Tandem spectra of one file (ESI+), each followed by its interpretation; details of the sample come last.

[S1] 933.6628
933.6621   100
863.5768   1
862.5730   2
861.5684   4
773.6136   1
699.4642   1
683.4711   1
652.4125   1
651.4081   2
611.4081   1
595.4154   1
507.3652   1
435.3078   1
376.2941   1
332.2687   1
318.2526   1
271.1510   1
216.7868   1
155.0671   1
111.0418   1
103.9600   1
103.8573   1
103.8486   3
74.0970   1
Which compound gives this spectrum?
No confident match or formula. tR 12.3 min.

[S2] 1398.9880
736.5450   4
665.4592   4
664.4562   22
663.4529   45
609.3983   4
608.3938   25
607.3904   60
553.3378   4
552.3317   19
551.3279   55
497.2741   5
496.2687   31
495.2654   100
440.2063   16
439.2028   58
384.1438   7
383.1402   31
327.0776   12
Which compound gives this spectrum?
Unassigned. tR 13.0 min.

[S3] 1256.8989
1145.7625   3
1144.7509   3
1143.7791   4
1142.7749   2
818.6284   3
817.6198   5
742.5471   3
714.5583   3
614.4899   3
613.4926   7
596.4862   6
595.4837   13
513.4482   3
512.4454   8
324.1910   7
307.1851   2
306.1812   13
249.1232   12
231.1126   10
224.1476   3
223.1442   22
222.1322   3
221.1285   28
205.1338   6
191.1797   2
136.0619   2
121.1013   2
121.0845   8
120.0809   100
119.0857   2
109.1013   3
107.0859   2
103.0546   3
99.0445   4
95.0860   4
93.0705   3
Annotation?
Not annotated. tR 12.9 min.

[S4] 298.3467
298.3464   100 = C20H44N+ (precursor)
253.1953   1
171.1167   1
159.8680   1
159.1166   1
104.0399   1
85.1009   1 = C6H13+
81.0705   1
75.1001   1
74.0970   16 = C4H12N+
71.0860   3 = C5H11+
69.0704   1 = C5H9+
57.0705   4 = C4H9+
What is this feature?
Ion formula C20H44N+; adduct and structure open. Class: Organonitrogen compounds. Confidence 1.00. tR 12.7 min.

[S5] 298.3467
298.3467   100 = C20H44N+ (precursor)
253.1958   2
244.1602   1
159.1158   1
149.9870   1
133.1011   1
109.1009   1
95.0859   2
85.1013   1 = C6H13+
81.0702   1
75.0999   1
74.0971   19 = C4H12N+
71.0861   2 = C5H11+
57.0706   7 = C4H9+
57.0341   1
Which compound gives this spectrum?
Ion formula C20H44N+; adduct and structure open. Class: Organonitrogen compounds. Confidence 1.00. tR 12.8 min.

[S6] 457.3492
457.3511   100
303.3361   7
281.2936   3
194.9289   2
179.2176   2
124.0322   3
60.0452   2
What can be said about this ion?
Unknown. tR 13.0 min.

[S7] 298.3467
298.3465   100 = C20H44N+ (precursor)
150.1453   1
133.1014   1
112.0762   1
95.0861   1
74.0970   20 = C4H12N+
73.0290   1
72.0813   1 = C4H10N+
71.0859   3 = C5H11+
57.0706   5 = C4H9+
50.0223   1
Best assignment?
Ion formula C20H44N+; adduct and structure open. Class: Organonitrogen compounds. Confidence 1.00. tR 12.6 min.

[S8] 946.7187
284.2663   20
283.2628   100 = C18H35O2+
277.2162   5 = C18H29O2+
233.1899   4 = C16H25O+
147.0804   5 = C10H11O+
135.0805   10 = C9H11O+
133.0859   3
121.0649   15 = C8H9O+
95.0859   2
91.0547   3
89.0602   6
87.0446   3
83.0861   2
71.0861   6 = C5H11+
69.0705   2
Identity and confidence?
Ion C52H100NO13+, likely [M+NH4]+ of C52H96O13; structure open. Class: Benzene and substituted derivatives. Confidence 0.90. tR 12.4 min.
Possible structures for C52H96O13 [M+NH4]+ (probability): CCCCCCCCCCCCCCCC(=O)OCCOCCOCCOCCOCCOCCOCCOCCOCCOCCOCCOc1ccc(CCCCCCCC)cc1: 0.47; not listed: 0.53

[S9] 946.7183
284.2663   20
283.2628   100 = C18H35O2+
277.2162   5 = C18H29O2+
233.1899   5 = C16H25O+
149.0961   3
147.0804   3
135.0805   2
133.0861   2
121.0649   5 = C8H9O+
95.0859   3
89.0602   6
87.0445   4
71.0861   15 = C5H11+
What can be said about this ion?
Ion C52H100NO13+, likely [M+NH4]+ of C52H96O13; structure open. Class: Benzene and substituted derivatives. Confidence 0.90. tR 12.2 min.
Possible structures for C52H96O13 [M+NH4]+ (probability): CCCCCCCCCCCCCCCC(=O)OCCOCCOCCOCCOCCOCCOCCOCCOCCOCCOCCOc1ccc(CCCCCCCC)cc1: 0.47; not listed: 0.53

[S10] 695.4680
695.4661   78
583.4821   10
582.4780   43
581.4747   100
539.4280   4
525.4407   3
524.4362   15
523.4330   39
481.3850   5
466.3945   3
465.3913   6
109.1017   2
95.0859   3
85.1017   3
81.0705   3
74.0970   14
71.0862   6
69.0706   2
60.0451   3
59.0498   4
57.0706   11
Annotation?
Unknown. tR 12.5 min.

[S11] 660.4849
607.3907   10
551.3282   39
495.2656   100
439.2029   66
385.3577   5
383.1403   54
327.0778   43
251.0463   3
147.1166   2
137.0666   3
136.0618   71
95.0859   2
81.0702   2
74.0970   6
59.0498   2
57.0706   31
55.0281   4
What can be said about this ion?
Unknown. tR 13.0 min.

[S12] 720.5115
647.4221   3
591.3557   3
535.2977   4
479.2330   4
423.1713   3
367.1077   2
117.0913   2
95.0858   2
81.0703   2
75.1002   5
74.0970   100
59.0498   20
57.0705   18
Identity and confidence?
Unknown. tR 12.5 min.

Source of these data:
Source given for the study: environmental samples
Acquired on: Q Exactive HF
Preparation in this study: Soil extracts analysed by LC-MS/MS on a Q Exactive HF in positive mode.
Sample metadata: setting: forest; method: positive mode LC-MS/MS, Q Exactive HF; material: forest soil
Study: Tuebingen Forest Soil Meta-Metabolome
Tags: Soil, Meta-Metabolome
